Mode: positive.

add_spectrum(Id="F1", SelectedIonMz=212.0947, Charge="1+", m_z=[212.0950, 90.0918, 123.0112, 72.0814, 168.0688, 58.0659], relInt=[100, 13, 8, 5, 4, 1], ann=["C7H18NO4S+ (precursor)", "C4H12NO+", "C3H7O3S+ (C4H11NO lost)", "C4H10N+", "C5H14NO3S+ (C2H4O lost)", "C3H8N+"])
Assignment: The ion is C7H18NO4S+. Class: Organic sulfonic acids and derivatives. Observed at 8.1 min. CE 35.

add_spectrum(Id="F2", SelectedIonMz=156.0766, Charge="1+", m_z=[110.0716, 156.0768, 95.0608, 83.0609, 93.0451], relInt=[100, 18, 7, 4, 2], ann=["C5H8N3+ histidine immonium", "C6H10N3O2+ (precursor)", "C5H7N2+ (CH3NO2 lost)", "C4H7N2+ from *Cc1c[nH]cn1", ""])
Assignment: Best structure, with high confidence: histidine, NC(Cc1c[nH]cn1)C(=O)O (C6H9N3O2, [M+H]+). Class: Carboxylic acids and derivatives. Observed at 8.1 min. CE 35.
Ranked candidates for C6H9N3O2 [M+H]+: histidine, NC(Cc1c[nH]cn1)C(=O)O, p=0.91; not listed, p=0.09

add_spectrum(Id="F3", SelectedIonMz=156.0766, Charge="1+", m_z=[110.0715, 156.0767, 95.0608, 83.0609], relInt=[100, 18, 6, 3], ann=["C5H8N3+ histidine immonium", "C6H10N3O2+ (precursor)", "C5H7N2+ (CH3NO2 lost)", "C4H7N2+ from *Cc1cnc[nH]1"])
Assignment: [M+H]+, C6H9N3O2, NC(Cc1cnc[nH]1)C(=O)O, histidine [level 2]. Belongs to Carboxylic acids and derivatives. Observed at 7.7 min. CE 35.

add_spectrum(Id="F4", SelectedIonMz=212.0948, Charge="1+", m_z=[212.0950, 90.0918, 123.0111, 72.0814, 168.0689, 58.0659], relInt=[100, 12, 8, 4, 4, 1], ann=["C7H18NO4S+ (precursor)", "C4H12NO+", "C3H7O3S+ (C4H11NO lost)", "C4H10N+", "C5H14NO3S+ (C2H4O lost)", "C3H8N+"])
Assignment: The ion is C7H18NO4S+. Class: Organic sulfonic acids and derivatives. Observed at 7.7 min. CE 35.

add_spectrum(Id="F5", SelectedIonMz=162.1122, Charge="1+", m_z=[162.1125, 103.0394, 60.0815, 85.0289, 102.0917, 98.0606, 144.0654, 116.0712, 97.0288, 121.9776, 119.0324], relInt=[100, 27, 16, 6, 6, 2, 2, 1, 1, 1, 1], ann=["C7H16NO3+ (precursor)", "C4H7O3+ (C3H9N lost)", "C3H10N+", "C4H5O2+ (C3H11NO lost)", "C5H12NO+ (C2H4O2 lost)", "C5H8NO+ (C2H8O2 lost)", "", "", "", "", ""])
Assignment: The ion is C7H16NO3+. Observed at 8.0 min. CE 35.

add_spectrum(Id="F6", SelectedIonMz=162.1123, Charge="1+", m_z=[162.1124, 98.0605, 103.0394, 116.0709, 60.0815, 144.0655, 102.0915, 85.0290, 70.0658], relInt=[100, 39, 22, 17, 12, 10, 6, 5, 1], ann=["C7H16NO3+ (precursor)", "C5H8NO+ (C2H8O2 lost)", "C4H7O3+ (C3H9N lost)", "C5H10NO2+ (C2H6O lost)", "C3H10N+", "", "C5H12NO+ (C2H4O2 lost)", "C4H5O2+ (C3H11NO lost)", ""])
Assignment: The ion is C7H16NO3+. Observed at 8.3 min. CE 35.

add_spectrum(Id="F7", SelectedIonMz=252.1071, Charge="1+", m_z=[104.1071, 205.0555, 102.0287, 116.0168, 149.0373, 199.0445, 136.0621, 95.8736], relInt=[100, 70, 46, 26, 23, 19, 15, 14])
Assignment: Unassigned. Observed at 8.1 min. CE 35.

add_spectrum(Id="F8", SelectedIonMz=112.1123, Charge="1+", m_z=[112.1124, 95.0860, 67.0549, 95.0609, 93.0704], relInt=[100, 63, 7, 3, 2], ann=["C7H14N+ (precursor)", "C7H11+ (NH3 lost)", "C5H7+ (C2H7N lost)", "", ""])
Assignment: The ion is C7H14N+. Observed at 8.0 min. CE 35.

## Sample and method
Organism or sample type: Mus musculus
MS platform: Thermo Q Exactive Orbitrap
Run details: method: HILIC, polarity switching, 13C-glucose tracing; material: placenta; genotype: wild type; chromatography: HILIC; SeQuant ZIC-HILIC (150 x 2.1mm,5um)
Project: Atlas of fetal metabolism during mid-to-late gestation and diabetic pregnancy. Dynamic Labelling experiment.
